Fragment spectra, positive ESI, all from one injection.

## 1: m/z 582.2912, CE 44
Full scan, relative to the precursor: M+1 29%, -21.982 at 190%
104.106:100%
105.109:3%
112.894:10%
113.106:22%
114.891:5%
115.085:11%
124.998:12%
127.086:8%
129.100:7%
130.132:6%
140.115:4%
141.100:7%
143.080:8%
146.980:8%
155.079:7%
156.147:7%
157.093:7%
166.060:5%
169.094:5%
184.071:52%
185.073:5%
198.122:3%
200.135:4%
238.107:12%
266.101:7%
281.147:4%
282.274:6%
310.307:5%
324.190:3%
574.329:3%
The ion is C28H50KNO7P+. This ion alone may not settle the call. Estimated probability 0.94. Eluted at 283 s.
Peak formulas, by exact mass: m/z 310.307 C20H40NO+; m/z 104.106 C5H14NO+

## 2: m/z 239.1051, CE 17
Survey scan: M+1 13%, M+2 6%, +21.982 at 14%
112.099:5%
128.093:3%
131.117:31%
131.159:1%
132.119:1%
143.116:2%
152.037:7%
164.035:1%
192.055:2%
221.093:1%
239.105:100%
Tentative: 4-(2-Hydroxyethyl)-1-piperazineethanesulfonic acid (C8H18N2O4S, [M+H]+), O=S(=O)([O-])CCN1CC[NH+](CCO)CC1, or a close isomer. Eluted at 458 s.
Peak formulas, by exact mass: m/z 239.105 C8H19N2O4S+ precursor; m/z 221.093 C8H17N2O3S+ loss of H2O; m/z 152.037 C4H10NO3S+ loss of C4H9NO; m/z 131.117 C6H15N2O+

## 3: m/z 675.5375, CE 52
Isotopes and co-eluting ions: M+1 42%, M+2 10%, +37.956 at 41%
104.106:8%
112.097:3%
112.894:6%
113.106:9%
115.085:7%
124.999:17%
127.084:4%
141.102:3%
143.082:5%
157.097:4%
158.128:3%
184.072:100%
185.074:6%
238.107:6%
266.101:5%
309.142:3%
sphingomyelin; SM 32:1;O2; C37H75N2O6P; [M+H]+. Eluted at 286 s.
Peak formulas, by exact mass: m/z 184.072 C5H15NO4P+; m/z 157.097 C7H13N2O2+; m/z 124.999 C2H6O4P+; m/z 115.085 C5H11N2O+; m/z 113.106 C6H13N2+; m/z 104.106 C5H14NO+

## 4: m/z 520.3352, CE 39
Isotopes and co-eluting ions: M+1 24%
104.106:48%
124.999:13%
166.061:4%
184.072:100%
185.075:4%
lysophosphatidylcholine; LPC 18:2; C26H50NO7P; [M+H]+. Eluted at 276 s.
Peak formulas, by exact mass: m/z 184.072 C5H15NO4P+; m/z 166.061 C5H13NO3P+; m/z 124.999 C2H6O4P+; m/z 104.106 C5H14NO+

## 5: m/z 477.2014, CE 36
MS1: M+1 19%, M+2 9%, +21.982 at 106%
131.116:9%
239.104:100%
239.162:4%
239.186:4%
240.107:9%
The ion is C16H37N4O8S2+. Estimated probability 0.95. Eluted at 452 s.
Peak formulas, by exact mass: m/z 239.162 C14H23O3+; m/z 131.116 C6H15N2O+

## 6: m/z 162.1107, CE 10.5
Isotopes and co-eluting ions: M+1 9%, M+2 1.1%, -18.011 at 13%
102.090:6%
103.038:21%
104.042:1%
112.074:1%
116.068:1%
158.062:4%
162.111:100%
The ion is C7H16NO3+. Class: Organonitrogen compounds. Estimated probability 1.00. Eluted at 409 s.
Peak formulas, by exact mass: m/z 112.074 C6H10NO+ loss of CH6O2; m/z 103.038 C4H7O3+ loss of C3H9N; m/z 102.090 C5H12NO+ loss of C2H4O2
Structure candidates for C7H16NO3 [M]+, most likely first: 20% Carnitine, C[N+](C)(C)CC(O)CC(=O)O; 14% CC(=O)OC(O)C[N+](C)(C)C (in silico); 10% (2-hydroxy-3-methoxy-3-oxopropyl)-trimethylazanium, COC(=O)C(O)C[N+](C)(C)C; 56% something else

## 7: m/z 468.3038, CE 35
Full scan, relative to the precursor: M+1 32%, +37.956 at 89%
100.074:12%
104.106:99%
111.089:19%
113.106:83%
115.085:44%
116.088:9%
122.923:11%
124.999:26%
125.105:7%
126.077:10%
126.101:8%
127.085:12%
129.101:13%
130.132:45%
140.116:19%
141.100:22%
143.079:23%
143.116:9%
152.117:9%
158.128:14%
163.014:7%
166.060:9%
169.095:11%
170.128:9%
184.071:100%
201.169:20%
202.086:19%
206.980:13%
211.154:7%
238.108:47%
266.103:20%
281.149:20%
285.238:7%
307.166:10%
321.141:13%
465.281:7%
Fragments are those of a lysophosphatidylcholine. Mass fits LPC 14:0, C22H46NO7P, as [M+H]+. Eluted at 303 s.
Peak formulas, by exact mass: m/z 307.166 C14H28O5P+; m/z 281.149 C12H26O5P+; m/z 184.071 C5H15NO4P+; m/z 163.014 C5H8O4P+; m/z 124.999 C2H6O4P+; m/z 104.106 C5H14NO+; m/z 100.074 C5H10NO+

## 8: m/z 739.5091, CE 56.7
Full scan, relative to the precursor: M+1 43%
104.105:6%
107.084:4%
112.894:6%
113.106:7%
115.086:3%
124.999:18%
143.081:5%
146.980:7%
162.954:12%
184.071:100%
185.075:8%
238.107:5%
Lipid SM 34:2;O2 (C39H77N2O6P, [M+K]+); chains and positions are not fixed. This ion alone may not settle the call. Estimated probability 0.92. Eluted at 285 s.
Peak formulas, by exact mass: m/z 162.954 C2H5KO4P+; m/z 143.081 C6H11N2O2+; m/z 113.106 C6H13N2+; m/z 107.084 C8H11+; m/z 104.105 C5H14NO+

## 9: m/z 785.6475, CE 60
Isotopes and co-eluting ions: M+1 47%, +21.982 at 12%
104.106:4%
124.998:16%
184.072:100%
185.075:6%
[M+H]+ of SM 40:2;O2, C45H89N2O6P (rule-based lipid annotation). Eluted at 279 s.
Peak formulas, by exact mass: m/z 184.072 C5H15NO4P+; m/z 124.998 C2H6O4P+; m/z 104.106 C5H14NO+

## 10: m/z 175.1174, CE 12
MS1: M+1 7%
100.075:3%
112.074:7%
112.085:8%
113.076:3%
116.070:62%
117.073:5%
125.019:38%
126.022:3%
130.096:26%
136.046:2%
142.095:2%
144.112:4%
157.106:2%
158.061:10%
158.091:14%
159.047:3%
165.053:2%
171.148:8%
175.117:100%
Likely formula C6H14N4O2 ([M+H]+, ion C6H15N4O2+). Estimated probability 0.92. Eluted at 421 s.
Peak formulas, by exact mass: m/z 175.117 C6H15N4O2+ precursor; m/z 158.091 C6H12N3O2+ loss of NH3; m/z 130.096 C5H12N3O+ loss of CH3NO; m/z 116.070 C5H10NO2+ loss of CH5N3; m/z 100.075 C5H10NO+ loss of CH5N3O
Structure candidates for C6H14N4O2 [M+H]+, most likely first: 19% Arginine, NC(N)=NCCCC(N)C(=O)O; 81% something else

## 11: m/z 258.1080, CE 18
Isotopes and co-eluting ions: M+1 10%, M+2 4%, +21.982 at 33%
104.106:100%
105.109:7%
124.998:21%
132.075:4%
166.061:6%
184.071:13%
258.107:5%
The ion is C8H21NO6P+. Class: Glycerophospholipids. Estimated probability 1.00. Eluted at 442 s.
Peak formulas, by exact mass: m/z 258.107 C8H21NO6P+ precursor; m/z 184.071 C5H15NO4P+ loss of C3H6O2; m/z 166.061 C5H13NO3P+ loss of C3H8O3; m/z 124.998 C2H6O4P+; m/z 104.106 C5H14NO+

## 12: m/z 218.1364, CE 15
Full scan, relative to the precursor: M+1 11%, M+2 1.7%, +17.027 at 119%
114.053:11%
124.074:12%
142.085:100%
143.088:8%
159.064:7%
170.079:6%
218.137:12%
The ion is C10H20NO4+. Estimated probability 0.90. Eluted at 349 s.
Peak formulas, by exact mass: m/z 218.137 C10H20NO4+ precursor; m/z 170.079 C8H12NO3+ loss of C2H8O; m/z 159.064 C7H11O4+ loss of C3H9N; m/z 142.085 C7H12NO2+ loss of C3H8O2; m/z 124.074 C7H10NO+ loss of C3H10O3; m/z 114.053 C5H8NO2+

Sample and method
Species: Homo sapiens
Mass spectrometer: Agilent 6550 QTOF
Method: HILIC positive mode
Material: follicular fluid
Run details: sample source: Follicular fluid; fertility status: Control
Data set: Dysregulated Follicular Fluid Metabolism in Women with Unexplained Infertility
